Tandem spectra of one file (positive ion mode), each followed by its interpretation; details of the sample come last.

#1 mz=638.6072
311.2946 (999, C20H39O2+), 283.2635 (986, C18H35O2+), 638.6095 (290, C40H80NO4+ precursor)
-> Ion formula C40H80NO4+; adduct and structure open. (p = 0.95). Eluted at 23.9 min.

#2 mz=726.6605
453.3944 (999, C28H53O4+), 467.4099 (885, C29H55O4+), 481.4260 (665, C30H57O4+), 537.4888 (585, C34H65O4+), 509.4570 (448, C32H61O4+), 95.0854 (350, C7H11+), 109.1012 (227, C8H13+), 523.4733 (176, C33H63O4+), 495.4418 (171, C31H59O4+), 439.3790 (166, C27H51O4+), 155.1433 (147, C10H19O+), 123.1170 (135, C9H15+), 225.2217 (115, C15H29O+), 211.2060 (104, C14H27O+), 239.2376 (103, C16H31O+), 137.1328 (103, C10H17+), 97.1011 (85, C7H13+), 183.1747 (83, C12H23O+), 425.3629 (58, C26H49O4+), 708.7159 (53), 111.1169 (50, C8H15+), 551.5057 (44, C35H67O4+), 169.1591 (41, C11H21O+), 151.1484 (40, C11H19+), 482.4288 (34), 468.4134 (33), 454.3982 (31)
-> [M+NH4]+ of TG 41:0, C44H84O6 (rule-based lipid annotation). Eluted at 26.3 min.

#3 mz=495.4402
495.4414 (999, C31H59O4+ precursor), 95.0854 (722, C7H11+), 109.1012 (518, C8H13+), 123.1169 (256, C9H15+), 183.1746 (176, C12H23O+), 97.1010 (152, C7H13+), 211.2060 (135, C14H27O+), 137.1326 (110, C10H17+), 111.1167 (97, C8H15+), 239.2372 (81, C16H31O+), 155.1430 (78, C10H19O+), 439.2038 (74), 165.1638 (47, C12H21+), 383.1405 (35), 151.1478 (31, C11H19+)
-> Ion formula C31H59O4+; adduct and structure open. (p = 0.98). Eluted at 27.2 min.

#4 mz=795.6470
795.6487 (999, C49H88NaO6+ precursor), 493.4261 (130, C31H57O4+), 513.3922 (128), 491.4105 (122, C31H55O4+), 515.4080 (111), 623.5022 (109, C39H68NaO4+), 601.5197 (100), 624.5048 (33), 514.3959 (31), 602.5235 (30), 494.4291 (28), 516.4112 (27), 492.4139 (24), 155.1433 (20, C10H19O+), 95.0854 (19, C7H11+), 265.2531 (15, C18H33O+), 263.2377 (13, C18H31O+), 303.2297 (11, C18H32NaO2+), 109.1013 (8, C8H13+), 135.1171 (8, C10H15+), 123.1169 (8, C9H15+), 137.1327 (8, C10H17+), 121.1013 (7, C9H13+), 97.1010 (6, C7H13+), 545.4573 (5, C35H61O4+), 569.4555 (5)
-> C49H88NaO6+; most likely C49H88O6 as [M+Na]+. No structure assigned. (p = 0.91). Eluted at 26.1 min.

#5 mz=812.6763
491.4102 (999, C31H55O4+), 184.0736 (528), 95.0854 (328, C7H11+), 229.1801 (278, C13H25O3+), 203.1797 (274, C15H23+), 337.2742 (230, C21H37O3+), 515.4098 (215, C33H55O4+), 155.1432 (215, C10H19O+), 133.1013 (191, C10H13+), 119.0855 (190, C9H11+), 109.1012 (151, C8H13+), 91.0541 (149, C7H7+), 121.1012 (144, C9H13+), 269.2267 (143, C20H29+), 623.5038 (139, C41H67O4+), 105.0698 (129, C8H9+), 147.1172 (124, C11H15+), 263.2372 (123, C18H31O+), 93.0697 (115, C7H9+), 135.1171 (112, C10H15+), 287.2375 (109, C20H31O+), 131.0858 (107, C10H11+), 107.0855 (106, C8H11+), 161.1327 (104, C12H17+), 137.1327 (100, C10H17+), 175.1484 (96, C13H19+), 123.1169 (88, C9H15+), 163.1484 (74, C12H19+), 171.1172 (73, C13H15+), 117.0700 (72, C9H9+), 189.1639 (67, C14H21+), 145.1013 (66, C11H13+), 185.1327 (66, C14H17+), 149.1326 (60, C11H17+), 245.2265 (54, C18H29+), 201.1642 (53, C15H21+)
-> Lipid: TG 48:6 (C51H86O6, [M+NH4]+). Sum composition; the individual chains are not resolved. Eluted at 25.4 min.

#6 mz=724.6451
425.3631 (999, C26H49O4+), 465.3947 (685, C29H53O4+), 563.5043 (457, C36H67O4+), 451.3792 (450, C28H51O4+), 479.4100 (330, C30H55O4+), 535.4727 (268, C34H63O4+), 95.0854 (227, C7H11+), 439.3791 (218, C27H51O4+), 109.1012 (195, C8H13+), 507.4417 (162, C32H59O4+), 549.4885 (159, C35H65O4+), 453.3945 (152, C28H53O4+), 265.2529 (136, C18H33O+), 127.1120 (125, C8H15O+), 493.4257 (118, C31H57O4+), 481.4257 (104, C30H57O4+), 135.1170 (104, C10H15+), 577.5206 (102, C37H69O4+), 123.1170 (100, C9H15+), 521.4575 (98, C33H61O4+), 437.3640 (90, C27H49O4+), 706.7075 (90), 97.1011 (85, C7H13+), 121.1014 (79, C9H13+), 509.4577 (71, C32H61O4+), 137.1328 (70, C10H17+), 225.2223 (68, C15H29O+), 155.1433 (66, C10H19O+), 111.1169 (62, C8H15+), 467.4100 (57, C29H55O4+), 537.4882 (52, C34H65O4+), 239.2376 (45, C16H31O+), 211.2062 (40), 149.1328 (39), 495.4427 (34), 247.2430 (33)
-> triacylglycerol; TG 41:1; C44H82O6; [M+NH4]+. Only the total of carbons and double bonds is known. Eluted at 25.8 min.

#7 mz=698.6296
453.3941 (999, C28H53O4+), 439.3788 (856, C27H51O4+), 425.3629 (757, C26H49O4+), 509.4566 (752, C32H61O4+), 311.2947 (633, C20H39O2+), 312.2982 (589), 481.4258 (544, C30H57O4+), 95.0854 (303, C7H11+), 467.4098 (242, C29H55O4+), 495.4414 (220, C31H59O4+), 109.1012 (194, C8H13+), 411.3472 (180, C25H47O4+), 155.1432 (155, C10H19O+), 523.4727 (154, C33H63O4+), 537.4890 (147, C34H65O4+), 211.2059 (134, C14H27O+), 123.1169 (111, C9H15+), 680.6822 (108), 313.3007 (93), 137.1327 (89, C10H17+), 225.2217 (80, C15H29O+), 397.3314 (78, C24H45O4+), 239.2374 (77, C16H31O+), 183.1746 (74, C12H23O+), 97.1010 (68, C7H13+), 111.1169 (48, C8H15+), 565.5204 (44, C36H69O4+), 141.1277 (42, C9H17O+), 169.1590 (41, C11H21O+), 127.1117 (38), 197.1899 (32)
-> Lipid: TG 39:0 (C42H80O6, [M+NH4]+). Only the total of carbons and double bonds is known. Eluted at 25.7 min.

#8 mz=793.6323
793.6318 (999, C49H86NaO6+ precursor), 491.4102 (192, C31H55O4+), 513.3919 (191), 621.4860 (107, C39H66NaO4+), 599.5040 (90), 511.3765 (23), 493.4260 (18, C31H57O4+), 489.3947 (18, C31H53O4+), 95.0853 (16, C7H11+), 515.4085 (15), 263.2371 (15, C18H31O+), 155.1431 (15, C10H19O+), 303.2300 (14, C18H32NaO2+), 492.4142 (10), 514.3944 (9), 123.1169 (8, C9H15+), 622.4883 (7), 109.1012 (6), 135.1171 (6), 137.1330 (6)
-> C49H86NaO6+; most likely C49H86O6 as [M+Na]+. No structure assigned. (p = 0.94). Eluted at 25.6 min.

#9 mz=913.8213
913.8208 (999, C57H110NaO6+ precursor), 607.5671 (247, C39H75O4+), 629.5494 (219, C39H74NaO4+), 608.5715 (61), 630.5535 (58), 635.5990 (50, C41H79O4+), 657.5804 (40, C41H78NaO4+), 579.5363 (22, C37H71O4+), 601.5179 (19, C37H70NaO4+), 551.5055 (18, C35H67O4+), 267.2688 (16, C18H35O+), 95.0855 (16, C7H11+), 573.4864 (14, C35H66NaO4+), 636.6024 (12), 658.5853 (11), 109.1014 (11, C8H13+), 123.1170 (10), 663.6309 (10), 97.1012 (9), 523.4731 (9), 685.6119 (8), 545.4553 (8)
-> C57H110NaO6+; most likely C57H110O6 as [M+Na]+. No structure assigned. (p = 0.96). Eluted at 30.4 min.

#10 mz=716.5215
575.5038 (999, C37H67O4+), 184.0736 (480, C5H15NO4P+), 95.0853 (120, C7H11+), 109.1012 (95, C8H13+), 263.2373 (82, C18H31O+), 146.9820 (81), 123.1169 (70, C9H15+), 239.2372 (67, C16H31O+), 306.2798 (63, C20H36NO+), 313.2746 (46, C19H37O3+), 337.2738 (41, C21H37O3+), 137.1328 (38)
-> Ion formula C39H75NO8P+; adduct and structure open. (p = 1.00). Eluted at 19.6 min.

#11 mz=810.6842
264.2690 (999, C18H34N+), 337.2745 (284, C21H37O3+), 252.2692 (193, C17H34N+), 184.0737 (112), 630.6200 (93, C42H80NO2+), 282.2797 (90, C18H36NO+), 632.6349 (61, C42H82NO2+), 474.3714 (54)
-> Lipid: HexCer 18:1;O2/24:1 (C48H91NO8, [M+H]+). Eluted at 24.2 min.

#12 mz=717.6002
717.6008 (999, C43H82NaO6+ precursor), 439.3786 (145, C27H51O4+), 467.4096 (142, C29H55O4+), 489.3921 (102, C29H54NaO4+), 461.3604 (99, C27H50NaO4+), 523.4728 (98, C33H63O4+), 495.4412 (74, C31H59O4+), 545.4545 (61, C33H62NaO4+), 517.4230 (49, C31H58NaO4+), 95.0853 (21, C7H11+), 155.1433 (15, C10H19O+), 109.1012 (15, C8H13+), 211.2061 (15, C14H27O+), 411.3470 (12, C25H47O4+), 551.5060 (11, C35H67O4+), 123.1169 (11, C9H15+), 433.3292 (11, C25H46NaO4+), 239.2374 (11, C16H31O+), 183.1747 (9, C12H23O+), 573.4871 (8, C35H66NaO4+), 97.1011 (6, C7H13+), 137.1328 (6)
-> C43H82NaO6+; most likely C43H82O6 as [M+Na]+. No structure assigned. Likely class: Glycerolipids. (p = 0.98). Eluted at 26.0 min.

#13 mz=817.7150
184.0742 (999, C5H15NO4P+), 799.7999 (124)
-> Lipid SM 42:0;O2 (C47H97N2O6P, [M+H]+); chains and positions are not fixed. (p = 0.93). Eluted at 24.6 min.

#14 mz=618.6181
264.2692 (999, C18H34N+), 282.2800 (256, C18H36NO+), 265.2726 (172), 252.2697 (159, C17H34N+), 250.2542 (116, C17H32N+), 283.2833 (43), 354.3745 (37)
-> Ion formula C41H80NO2+; adduct and structure open. (p = 1.00). Eluted at 24.9 min.

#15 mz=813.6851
184.0719 (999), 753.6045 (167, C44H84NO6P+•), 795.7264 (120), 754.5789 (119), 813.6954 (83), 783.3665 (56)
-> Fragments are those of a sphingomyelin. Mass fits SM 42:2;O2, C47H93N2O6P, as [M+H]+. Eluted at 22.9 min.

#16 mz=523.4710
523.4724 (999, C33H63O4+ precursor), 95.0853 (373, C7H11+), 109.1011 (291, C8H13+), 123.1169 (167, C9H15+), 211.2059 (136, C14H27O+), 97.1010 (104, C7H13+), 239.2373 (99, C16H31O+), 137.1326 (87, C10H17+), 111.1167 (75, C8H15+), 225.2218 (63, C15H29O+), 151.1483 (30, C11H19+), 193.1949 (21, C14H25+), 125.1324 (19, C9H17+), 221.2255 (18, C16H29+)
-> Ion formula C33H63O4+; adduct and structure open. Likely class: Glycerolipids. (p = 0.96). Eluted at 27.7 min.

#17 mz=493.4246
493.4261 (999, C31H57O4+ precursor), 95.0854 (442, C7H11+), 155.1432 (354, C10H19O+), 109.1012 (175, C8H13+), 121.1013 (162, C9H13+), 135.1170 (160, C10H15+), 265.2531 (156, C18H33O+), 137.1328 (140, C10H17+), 97.1010 (123, C7H13+), 149.1327 (85, C11H17+), 247.2423 (76, C18H31+), 123.1169 (72, C9H15+), 111.1168 (67, C8H15+), 93.0697 (43, C7H9+), 107.0855 (40, C8H11+), 165.1643 (30, C12H21+), 151.1485 (28, C11H19+), 163.1485 (27, C12H19+), 153.1279 (21, C10H17O+), 191.1796 (17), 209.1902 (17), 139.1120 (16), 229.1799 (15), 111.0807 (14)
-> Ion formula C31H57O4+; adduct and structure open. (p = 0.98). Eluted at 26.6 min.

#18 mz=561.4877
561.4876 (999, C36H65O4+ precursor), 543.4771 (169, C36H63O3+), 307.2635 (75, C20H35O2+), 419.3886 (75, C28H51O2+), 449.3630 (69, C28H49O4+), 463.3783 (63, C29H51O4+), 405.3727 (62, C27H49O2+), 525.4663 (54, C36H61O2+), 321.2791 (51, C21H37O2+), 293.2480 (48, C19H33O2+), 433.4047 (43, C29H53O2+), 95.0853 (40, C7H11+), 431.3889 (35, C29H51O2+), 435.3472 (33, C27H47O4+), 109.1012 (31, C8H13+), 417.3719 (30, C28H49O2+), 391.3575 (29, C26H47O2+), 542.4658 (26), 477.3934 (26, C30H53O4+), 279.2321 (26, C18H31O2+), 335.2946 (21, C22H39O2+), 445.3689 (19, C29H49O3+), 413.3422 (19), 151.1483 (19, C11H19+), 123.1169 (18, C9H15+), 97.1012 (18, C7H13+), 137.1327 (17, C10H17+), 445.3978 (16), 305.2472 (16, C20H33O2+), 209.1541 (15, C13H21O2+), 319.2630 (15, C21H35O2+), 121.1013 (15, C9H13+), 315.2323 (14), 427.3568 (14), 195.1377 (13, C12H19O2+), 135.1168 (13, C10H15+)
-> Ion formula C36H65O4+; adduct and structure open. Likely class: Fatty Acyls. (p = 0.99). Eluted at 12.6 min.

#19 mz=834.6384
361.2742 (999, C23H37O3+), 474.3712 (468, C26H53NO4P+), 376.3943 (249, C26H50N+), 184.0737 (198, C5H15NO4P+), 203.1798 (192, C15H23+), 119.0856 (139, C9H11+), 91.0541 (108, C7H7+), 129.0548 (101, C6H9O3+), 133.1013 (99, C10H13+), 105.0698 (88, C8H9+), 121.1013 (87, C9H13+), 95.0854 (84, C7H11+), 269.2270 (78, C20H29+), 93.0697 (75, C7H9+), 131.0857 (71, C10H11+), 157.1014 (60, C12H13+), 107.0856 (59, C8H11+), 171.1172 (57, C13H15+), 147.1169 (56, C11H15+), 117.0699 (54, C9H9+), 145.1014 (50, C11H13+), 109.1012 (45, C8H13+), 175.1486 (38), 135.1170 (37), 185.1328 (36), 159.1170 (36), 161.1331 (34), 97.0647 (34), 394.4038 (32)
-> Ion formula C49H89NO7P+; adduct and structure open. Likely class: Glycerophospholipids. (p = 0.93). Eluted at 24.0 min.

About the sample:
Organism: Homo sapiens
Acquired on: LTQ Velos ETD
Sample: material: blood plasma; method: LC-MS/MS lipidomics positive mode; clinical group: undiagnosed disease network participant (proband or relative)
Project: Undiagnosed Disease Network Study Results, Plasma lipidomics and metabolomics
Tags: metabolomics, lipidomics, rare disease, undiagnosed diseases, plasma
